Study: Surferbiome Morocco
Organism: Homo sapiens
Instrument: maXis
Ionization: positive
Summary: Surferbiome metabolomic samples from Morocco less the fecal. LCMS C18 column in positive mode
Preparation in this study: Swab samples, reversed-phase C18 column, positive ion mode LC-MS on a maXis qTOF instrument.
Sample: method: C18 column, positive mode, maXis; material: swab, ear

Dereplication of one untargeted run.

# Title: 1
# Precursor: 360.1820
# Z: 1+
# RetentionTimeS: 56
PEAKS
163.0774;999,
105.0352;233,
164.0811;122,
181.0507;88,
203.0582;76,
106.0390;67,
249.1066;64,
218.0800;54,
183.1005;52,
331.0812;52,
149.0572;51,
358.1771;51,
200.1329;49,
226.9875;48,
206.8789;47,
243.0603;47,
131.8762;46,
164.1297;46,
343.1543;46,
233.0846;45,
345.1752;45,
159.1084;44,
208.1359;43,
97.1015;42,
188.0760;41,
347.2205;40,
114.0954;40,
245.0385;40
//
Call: Ion formula C20H26NO5+; adduct and structure open.
Peaks: 343.1543 C20H23O5+ | 233.0846 C13H13O4+ | 208.1359 C12H18NO2+ | 181.0507 C9H9O4+ | 164.1297 C7H18NO3+ | 163.0774 C10H11O2+ | 105.0352 C7H5O+ | 97.1015 C7H13+

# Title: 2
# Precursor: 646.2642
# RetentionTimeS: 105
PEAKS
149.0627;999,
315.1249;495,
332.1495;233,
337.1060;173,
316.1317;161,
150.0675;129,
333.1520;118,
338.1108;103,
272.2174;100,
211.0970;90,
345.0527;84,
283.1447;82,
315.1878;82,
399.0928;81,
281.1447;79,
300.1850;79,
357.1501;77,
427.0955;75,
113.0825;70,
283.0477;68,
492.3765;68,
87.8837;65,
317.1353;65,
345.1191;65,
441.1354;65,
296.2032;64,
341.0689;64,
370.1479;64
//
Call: Unassigned.

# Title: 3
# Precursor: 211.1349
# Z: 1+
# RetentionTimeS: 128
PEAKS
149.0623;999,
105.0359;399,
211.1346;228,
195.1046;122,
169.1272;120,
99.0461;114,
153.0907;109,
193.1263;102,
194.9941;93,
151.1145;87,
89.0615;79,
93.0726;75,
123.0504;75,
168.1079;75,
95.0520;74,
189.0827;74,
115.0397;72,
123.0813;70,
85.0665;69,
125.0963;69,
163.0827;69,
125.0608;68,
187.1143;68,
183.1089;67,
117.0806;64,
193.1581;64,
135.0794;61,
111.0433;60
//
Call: Ion formula C12H19O3+; adduct and structure open.
Peaks: 211.1346 C12H19O3+ precursor | 195.1046 C11H15O3+ | 153.0907 C9H13O2+ | 151.1145 C10H15O+ | 149.0623 C9H9O2+ | 125.0963 C8H13O+ | 125.0608 C7H9O2+ | 123.0813 C8H11O+ | 115.0397 C5H7O3+ | 111.0433 C6H7O2+ | 105.0359 C7H5O+ | 99.0461 C5H7O2+ | 85.0665 C5H9O+

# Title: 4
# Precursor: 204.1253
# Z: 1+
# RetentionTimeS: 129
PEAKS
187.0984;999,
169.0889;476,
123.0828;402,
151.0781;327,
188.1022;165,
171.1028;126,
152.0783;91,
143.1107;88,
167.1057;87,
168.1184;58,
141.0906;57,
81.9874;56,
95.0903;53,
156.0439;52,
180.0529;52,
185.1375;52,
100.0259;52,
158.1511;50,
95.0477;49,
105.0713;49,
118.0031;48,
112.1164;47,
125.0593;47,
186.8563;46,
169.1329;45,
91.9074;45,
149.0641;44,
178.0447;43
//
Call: C9H18NO4+; most likely C9H14O4 as [M+NH4]+. No structure assigned.
Peaks: 187.0984 C9H15O4+ | 169.0889 C9H13O3+ | 151.0781 C9H11O2+ | 141.0906 C8H13O2+ | 125.0593 C7H9O2+ | 123.0828 C8H11O+ | 105.0713 C8H9+

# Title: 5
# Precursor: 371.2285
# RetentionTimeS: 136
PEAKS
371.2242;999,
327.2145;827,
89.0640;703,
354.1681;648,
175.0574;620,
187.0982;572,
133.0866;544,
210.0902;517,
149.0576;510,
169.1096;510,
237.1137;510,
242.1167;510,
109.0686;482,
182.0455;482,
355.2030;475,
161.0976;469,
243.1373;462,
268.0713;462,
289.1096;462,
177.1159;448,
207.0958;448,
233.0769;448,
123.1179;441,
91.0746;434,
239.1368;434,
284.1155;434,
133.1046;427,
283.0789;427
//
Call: Not annotated.

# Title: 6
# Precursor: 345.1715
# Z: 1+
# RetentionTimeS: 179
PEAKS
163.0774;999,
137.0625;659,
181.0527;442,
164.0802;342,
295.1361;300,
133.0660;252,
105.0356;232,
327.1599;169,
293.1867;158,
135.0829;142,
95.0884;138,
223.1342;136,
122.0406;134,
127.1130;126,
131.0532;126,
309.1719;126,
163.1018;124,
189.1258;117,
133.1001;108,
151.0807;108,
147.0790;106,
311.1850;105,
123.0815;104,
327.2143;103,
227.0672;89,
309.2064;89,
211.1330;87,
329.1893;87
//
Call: Ion formula C20H25O5+; adduct and structure open.
Candidates, with the chance of each: Secoisolariciresinol, COc1cc(CC(CO)C(CO)Cc2ccc(O)c(OC)c2)ccc1O as [M+H-H2O]+: 25% | 3,4-Divanillyltetrahydrofuran, COc1cc(CC2COCC2Cc2ccc(O)c(OC)c2)ccc1O as [M+H]+: 8% | something else: 67%
Peaks: 327.1599 C20H23O4+ | 295.1361 C19H19O3+ | 223.1342 C13H19O3+ | 211.1330 C12H19O3+ | 181.0527 C9H9O4+ | 163.0774 C10H11O2+ | 137.0625 C8H9O2+ | 135.0829 C9H11O+ | 133.0660 C9H9O+ | 127.1130 C8H15O+ | 123.0815 C8H11O+ | 105.0356 C7H5O+

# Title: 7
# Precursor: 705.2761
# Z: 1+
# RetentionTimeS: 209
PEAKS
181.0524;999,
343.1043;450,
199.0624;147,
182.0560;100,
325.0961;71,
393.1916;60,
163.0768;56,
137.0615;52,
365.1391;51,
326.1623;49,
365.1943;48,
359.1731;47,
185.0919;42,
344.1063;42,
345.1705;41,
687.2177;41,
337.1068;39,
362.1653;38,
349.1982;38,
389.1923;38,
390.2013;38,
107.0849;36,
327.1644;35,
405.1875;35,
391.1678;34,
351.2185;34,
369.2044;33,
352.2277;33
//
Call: C35H45O15+; most likely C35H44O15 as [M+H]+. No structure assigned.
Candidates for C35H44O15 [M+H]+, with the chance of each: COc1cc(CC(CO)C(CO)Cc2ccc(OC3OC(COC(=O)c4cc(OC)c(O)c(OC)c4)C(O)C(O)C3O)c(OC)c2)ccc1O (in silico): 16% | something else: 84%
Peaks: 393.1916 C21H29O7+ | 365.1943 C27H25O+ | 359.1731 C17H27O8+ | 343.1043 C15H19O9+ | 325.0961 C15H17O8+ | 199.0624 C9H11O5+ | 181.0524 C9H9O4+ | 163.0768 C10H11O2+ | 137.0615 C8H9O2+

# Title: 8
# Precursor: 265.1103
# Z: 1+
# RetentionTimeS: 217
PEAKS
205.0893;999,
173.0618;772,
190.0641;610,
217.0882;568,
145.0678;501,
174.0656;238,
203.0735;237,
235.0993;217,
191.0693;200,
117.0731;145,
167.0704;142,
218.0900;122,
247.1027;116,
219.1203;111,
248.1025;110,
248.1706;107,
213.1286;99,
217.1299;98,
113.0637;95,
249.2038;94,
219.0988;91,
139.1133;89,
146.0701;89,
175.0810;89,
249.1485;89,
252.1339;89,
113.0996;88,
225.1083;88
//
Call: Ion formula C14H17O5+; adduct and structure open.
Peaks: 235.0993 C13H15O4+ | 217.0882 C13H13O3+ | 205.0893 C12H13O3+ | 203.0735 C12H11O3+ | 173.0618 C11H9O2+ | 167.0704 C9H11O3+ | 145.0678 C10H9O+

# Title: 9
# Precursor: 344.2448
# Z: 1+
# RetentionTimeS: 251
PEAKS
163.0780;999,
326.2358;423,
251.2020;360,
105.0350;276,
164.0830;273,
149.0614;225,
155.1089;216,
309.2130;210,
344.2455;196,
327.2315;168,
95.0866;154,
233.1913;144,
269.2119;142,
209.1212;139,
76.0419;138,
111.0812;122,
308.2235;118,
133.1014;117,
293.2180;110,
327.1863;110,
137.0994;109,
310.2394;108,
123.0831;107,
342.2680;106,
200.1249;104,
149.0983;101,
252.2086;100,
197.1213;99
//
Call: Tentative composition C18H34NO5+.
Peaks: 344.2455 C18H34NO5+ precursor | 326.2358 C18H32NO4+ | 308.2235 C18H30NO3+ | 269.2119 C16H29O3+ | 251.2020 C16H27O2+ | 233.1913 C16H25O+ | 163.0780 C10H11O2+ | 155.1089 C9H15O2+ | 149.0983 C10H13O+ | 149.0614 C9H9O2+ | 133.1014 C10H13+ | 123.0831 C8H11O+ | 111.0812 C7H11O+ | 105.0350 C7H5O+ | 95.0866 C7H11+

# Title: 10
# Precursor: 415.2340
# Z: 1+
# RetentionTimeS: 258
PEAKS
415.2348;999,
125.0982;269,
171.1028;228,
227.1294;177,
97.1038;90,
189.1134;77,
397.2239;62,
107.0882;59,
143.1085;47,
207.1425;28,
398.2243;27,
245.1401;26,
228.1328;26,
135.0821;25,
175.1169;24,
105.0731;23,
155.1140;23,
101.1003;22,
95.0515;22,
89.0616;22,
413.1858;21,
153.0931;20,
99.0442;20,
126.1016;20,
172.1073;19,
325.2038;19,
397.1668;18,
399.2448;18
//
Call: Ion formula C21H35O8+; adduct and structure open.
Peaks: 415.2348 C21H35O8+ precursor | 397.2239 C21H33O7+ | 325.2038 C18H29O5+ | 245.1401 C12H21O5+ | 227.1294 C12H19O4+ | 189.1134 C9H17O4+ | 171.1028 C9H15O3+ | 153.0931 C9H13O2+ | 143.1085 C8H15O2+ | 135.0821 C9H11O+ | 125.0982 C8H13O+ | 107.0882 C8H11+ | 99.0442 C5H7O2+ | 95.0515 C6H7O+ | 89.0616 C4H9O2+

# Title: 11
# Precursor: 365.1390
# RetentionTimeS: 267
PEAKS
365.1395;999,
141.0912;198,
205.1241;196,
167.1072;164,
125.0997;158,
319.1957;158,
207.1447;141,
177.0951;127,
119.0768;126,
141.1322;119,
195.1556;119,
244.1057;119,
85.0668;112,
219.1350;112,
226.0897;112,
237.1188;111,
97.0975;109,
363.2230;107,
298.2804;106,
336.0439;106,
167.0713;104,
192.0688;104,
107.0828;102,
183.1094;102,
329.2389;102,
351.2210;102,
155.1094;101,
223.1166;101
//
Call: Unassigned.

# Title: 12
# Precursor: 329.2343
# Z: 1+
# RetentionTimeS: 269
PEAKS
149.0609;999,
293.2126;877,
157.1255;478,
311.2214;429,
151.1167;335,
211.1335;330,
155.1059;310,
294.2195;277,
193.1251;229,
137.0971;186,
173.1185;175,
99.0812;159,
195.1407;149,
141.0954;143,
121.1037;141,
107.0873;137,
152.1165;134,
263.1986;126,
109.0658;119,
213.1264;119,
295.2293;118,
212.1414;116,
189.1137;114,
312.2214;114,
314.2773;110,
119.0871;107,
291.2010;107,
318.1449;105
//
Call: Ion formula C18H33O5+; adduct and structure open.
Peaks: 311.2214 C18H31O4+ | 293.2126 C18H29O3+ | 211.1335 C12H19O3+ | 195.1407 C12H19O2+ | 189.1137 C9H17O4+ | 173.1185 C9H17O3+ | 149.0609 C9H9O2+ | 137.0971 C9H13O+ | 121.1037 C9H13+ | 119.0871 C9H11+ | 109.0658 C7H9O+ | 107.0873 C8H11+ | 99.0812 C6H11O+

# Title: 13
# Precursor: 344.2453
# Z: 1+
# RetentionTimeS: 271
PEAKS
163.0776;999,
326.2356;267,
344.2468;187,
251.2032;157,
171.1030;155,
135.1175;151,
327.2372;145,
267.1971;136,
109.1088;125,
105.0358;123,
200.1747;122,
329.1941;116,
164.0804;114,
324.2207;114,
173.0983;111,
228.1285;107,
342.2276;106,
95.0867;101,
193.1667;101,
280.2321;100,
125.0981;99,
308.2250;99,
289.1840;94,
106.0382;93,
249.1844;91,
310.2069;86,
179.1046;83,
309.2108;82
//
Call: Tentative composition C18H34NO5+.
Peaks: 344.2468 C18H34NO5+ precursor | 326.2356 C18H32NO4+ | 310.2069 C17H28NO4+ | 309.2108 C18H29O4+ | 308.2250 C18H30NO3+ | 280.2321 C17H30NO2+ | 267.1971 C16H27O3+ | 251.2032 C16H27O2+ | 249.1844 C16H25O2+ | 173.0983 C12H13O+ | 171.1030 C9H15O3+ | 163.0776 C10H11O2+ | 135.1175 C10H15+ | 125.0981 C8H13O+ | 105.0358 C7H5O+ | 95.0867 C7H11+

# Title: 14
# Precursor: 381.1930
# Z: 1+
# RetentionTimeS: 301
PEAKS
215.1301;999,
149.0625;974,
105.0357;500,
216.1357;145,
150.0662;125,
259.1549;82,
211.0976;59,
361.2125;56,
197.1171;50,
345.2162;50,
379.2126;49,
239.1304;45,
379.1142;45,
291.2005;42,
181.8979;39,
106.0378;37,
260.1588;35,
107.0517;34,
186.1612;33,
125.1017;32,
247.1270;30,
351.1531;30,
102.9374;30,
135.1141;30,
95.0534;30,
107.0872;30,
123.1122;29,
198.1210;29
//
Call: C20H29O7+; most likely C20H28O7 as [M+H]+. No structure assigned. Class: Benzene and substituted derivatives.
Candidates for C20H28O7 [M+H]+, with the chance of each: O=C(O)CCCCCCCC(=O)OCCOCCOC(=O)c1ccccc1 (in silico): 20% | something else: 80%
Peaks: 291.2005 C18H27O3+ | 259.1549 C13H23O5+ | 239.1304 C13H19O4+ | 215.1301 C11H19O4+ | 211.0976 C11H15O4+ | 197.1171 C11H17O3+ | 149.0625 C9H9O2+ | 105.0357 C7H5O+

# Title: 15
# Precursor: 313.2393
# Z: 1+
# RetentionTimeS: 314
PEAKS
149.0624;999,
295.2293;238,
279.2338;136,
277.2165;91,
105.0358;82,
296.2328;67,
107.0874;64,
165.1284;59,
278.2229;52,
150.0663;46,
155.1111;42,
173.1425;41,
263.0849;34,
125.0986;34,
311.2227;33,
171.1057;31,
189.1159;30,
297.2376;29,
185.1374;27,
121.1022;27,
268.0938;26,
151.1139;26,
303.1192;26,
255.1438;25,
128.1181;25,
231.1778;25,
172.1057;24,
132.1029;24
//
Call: C18H33O4+; most likely C18H32O4 as [M+H]+. No structure assigned.
Peaks: 295.2293 C18H31O3+ | 277.2165 C18H29O2+ | 165.1284 C11H17O+ | 149.0624 C9H9O2+ | 107.0874 C8H11+ | 105.0358 C7H5O+

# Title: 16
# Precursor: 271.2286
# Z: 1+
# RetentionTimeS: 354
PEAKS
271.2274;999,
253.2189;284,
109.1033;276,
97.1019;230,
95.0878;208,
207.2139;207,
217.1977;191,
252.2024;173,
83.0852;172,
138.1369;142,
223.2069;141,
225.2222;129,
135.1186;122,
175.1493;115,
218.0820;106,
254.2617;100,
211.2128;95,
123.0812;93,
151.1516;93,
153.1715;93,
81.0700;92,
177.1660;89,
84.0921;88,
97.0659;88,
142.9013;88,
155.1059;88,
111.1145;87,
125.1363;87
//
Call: Ion formula C16H31O3+; adduct and structure open.
Peaks: 271.2274 C16H31O3+ precursor | 253.2189 C16H29O2+ | 225.2222 C15H29O+ | 223.2069 C15H27O+ | 217.1977 C16H25+ | 207.2139 C15H27+ | 177.1660 C13H21+ | 175.1493 C13H19+ | 135.1186 C10H15+ | 123.0812 C8H11O+ | 109.1033 C8H13+ | 97.1019 C7H13+ | 97.0659 C6H9O+ | 95.0878 C7H11+ | 83.0852 C6H11+ | 81.0700 C6H9+

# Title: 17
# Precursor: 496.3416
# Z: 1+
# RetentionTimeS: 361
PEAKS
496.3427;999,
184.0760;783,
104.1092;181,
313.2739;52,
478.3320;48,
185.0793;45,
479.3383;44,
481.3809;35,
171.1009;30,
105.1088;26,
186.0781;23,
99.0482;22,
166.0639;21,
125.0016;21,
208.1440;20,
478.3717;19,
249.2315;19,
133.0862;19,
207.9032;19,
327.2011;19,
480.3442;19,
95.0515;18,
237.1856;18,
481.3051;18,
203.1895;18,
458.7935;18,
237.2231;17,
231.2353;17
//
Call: Fragments are those of a lysophosphatidylcholine. Mass fits LPC 16:0, C24H50NO7P, as [M+H]+.
Peaks: 496.3427 C24H51NO7P+ precursor | 478.3320 C24H49NO6P+ | 313.2739 C19H37O3+ | 104.1092 C5H14NO+

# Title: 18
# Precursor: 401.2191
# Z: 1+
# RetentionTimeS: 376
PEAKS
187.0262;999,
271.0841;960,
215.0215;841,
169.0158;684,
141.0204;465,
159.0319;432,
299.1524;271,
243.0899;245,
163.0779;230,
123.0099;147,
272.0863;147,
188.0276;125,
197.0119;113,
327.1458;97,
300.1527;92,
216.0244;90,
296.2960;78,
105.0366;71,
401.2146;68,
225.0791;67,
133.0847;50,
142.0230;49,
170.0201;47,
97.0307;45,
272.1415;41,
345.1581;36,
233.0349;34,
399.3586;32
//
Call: C20H33O8+; most likely C20H32O8 as [M+H]+. No structure assigned.
Peaks: 327.1458 C16H23O7+ | 299.1524 C15H23O6+ | 271.0841 C12H15O7+ | 243.0899 C11H15O6+ | 225.0791 C11H13O5+ | 215.0215 C8H7O7+ | 197.0119 C8H5O6+ | 187.0262 C7H7O6+ | 169.0158 C7H5O5+ | 163.0779 C10H11O2+ | 159.0319 C6H7O5+ | 141.0204 C6H5O4+ | 97.0307 C5H5O2+

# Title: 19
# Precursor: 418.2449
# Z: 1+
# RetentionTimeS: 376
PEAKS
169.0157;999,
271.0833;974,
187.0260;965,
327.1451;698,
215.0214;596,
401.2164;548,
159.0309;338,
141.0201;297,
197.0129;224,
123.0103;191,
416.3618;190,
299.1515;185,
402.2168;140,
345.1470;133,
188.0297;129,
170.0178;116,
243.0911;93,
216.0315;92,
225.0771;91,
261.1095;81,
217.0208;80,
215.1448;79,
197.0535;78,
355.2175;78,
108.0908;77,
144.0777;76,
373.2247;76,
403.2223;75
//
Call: C20H36NO8+; most likely C20H32O8 as [M+NH4]+. No structure assigned.
Peaks: 401.2164 C20H33O8+ | 373.2247 C19H33O7+ | 355.2175 C19H31O6+ | 299.1515 C15H23O6+ | 225.0771 C11H13O5+ | 215.1448 C15H19O+ | 215.0214 C8H7O7+ | 187.0260 C7H7O6+ | 169.0157 C7H5O5+ | 159.0309 C6H7O5+ | 141.0201 C6H5O4+

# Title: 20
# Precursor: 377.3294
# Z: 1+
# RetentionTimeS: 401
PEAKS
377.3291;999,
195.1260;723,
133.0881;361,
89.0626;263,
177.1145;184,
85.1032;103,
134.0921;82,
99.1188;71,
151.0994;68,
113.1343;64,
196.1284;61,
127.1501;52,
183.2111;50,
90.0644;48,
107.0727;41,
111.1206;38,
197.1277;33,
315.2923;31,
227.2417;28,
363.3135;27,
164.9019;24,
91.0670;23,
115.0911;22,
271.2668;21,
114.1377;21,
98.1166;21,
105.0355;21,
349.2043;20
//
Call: C21H45O5+; most likely C21H44O5 as [M+H]+. No structure assigned.
Candidates for C21H44O5 [M+H]+, with the chance of each: 2-[2-[2-(2-tridecoxyethoxy)ethoxy]ethoxy]ethanol, CCCCCCCCCCCCCOCCOCCOCCOCCO: 43% | 2-[2-[2-[2-(11-methyldodecoxy)ethoxy]ethoxy]ethoxy]ethanol, CC(C)CCCCCCCCCCOCCOCCOCCOCCO: 5% | something else: 52%
Peaks: 377.3291 C21H45O5+ precursor | 315.2923 C19H39O3+ | 195.1260 C8H19O5+ | 183.2111 C13H27+ | 151.0994 C6H15O4+ | 127.1501 C9H19+ | 113.1343 C8H17+ | 107.0727 C4H11O3+ | 99.1188 C7H15+ | 85.1032 C6H13+

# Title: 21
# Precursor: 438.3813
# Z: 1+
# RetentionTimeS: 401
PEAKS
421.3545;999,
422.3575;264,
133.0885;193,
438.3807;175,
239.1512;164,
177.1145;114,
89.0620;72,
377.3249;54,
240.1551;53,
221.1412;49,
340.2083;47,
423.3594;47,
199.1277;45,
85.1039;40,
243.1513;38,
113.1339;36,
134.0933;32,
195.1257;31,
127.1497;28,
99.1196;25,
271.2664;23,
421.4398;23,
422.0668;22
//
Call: C23H52NO6+; most likely C23H48O6 as [M+NH4]+. No structure assigned.
Candidates for C23H48O6 [M+NH4]+, with the chance of each: 2-[2-[2-[2-(2-tridecoxyethoxy)ethoxy]ethoxy]ethoxy]ethanol, CCCCCCCCCCCCCOCCOCCOCCOCCOCCO: 37% | CCCCCCCCCCC(C)COCCOCCOCCOCCOCCO (in silico): 3% | something else: 60%
Peaks: 438.3807 C23H52NO6+ precursor | 421.3545 C23H49O6+ | 239.1512 C10H23O6+

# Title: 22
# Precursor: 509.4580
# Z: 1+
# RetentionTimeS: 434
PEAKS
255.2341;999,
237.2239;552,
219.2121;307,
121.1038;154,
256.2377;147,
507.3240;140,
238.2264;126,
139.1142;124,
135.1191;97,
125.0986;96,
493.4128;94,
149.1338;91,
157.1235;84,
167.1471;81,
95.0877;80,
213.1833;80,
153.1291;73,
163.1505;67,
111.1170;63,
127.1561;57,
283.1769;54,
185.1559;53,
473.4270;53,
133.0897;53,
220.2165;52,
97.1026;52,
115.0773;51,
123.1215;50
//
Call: Ion formula C32H61O4+; adduct and structure open.
Peaks: 255.2341 C16H31O2+ | 237.2239 C16H29O+ | 219.2121 C16H27+ | 185.1559 C11H21O2+ | 163.1505 C12H19+ | 157.1235 C9H17O2+ | 153.1291 C10H17O+ | 149.1338 C11H17+ | 139.1142 C9H15O+ | 135.1191 C10H15+ | 125.0986 C8H13O+ | 121.1038 C9H13+ | 115.0773 C6H11O2+ | 111.1170 C8H15+ | 97.1026 C7H13+ | 95.0877 C7H11+
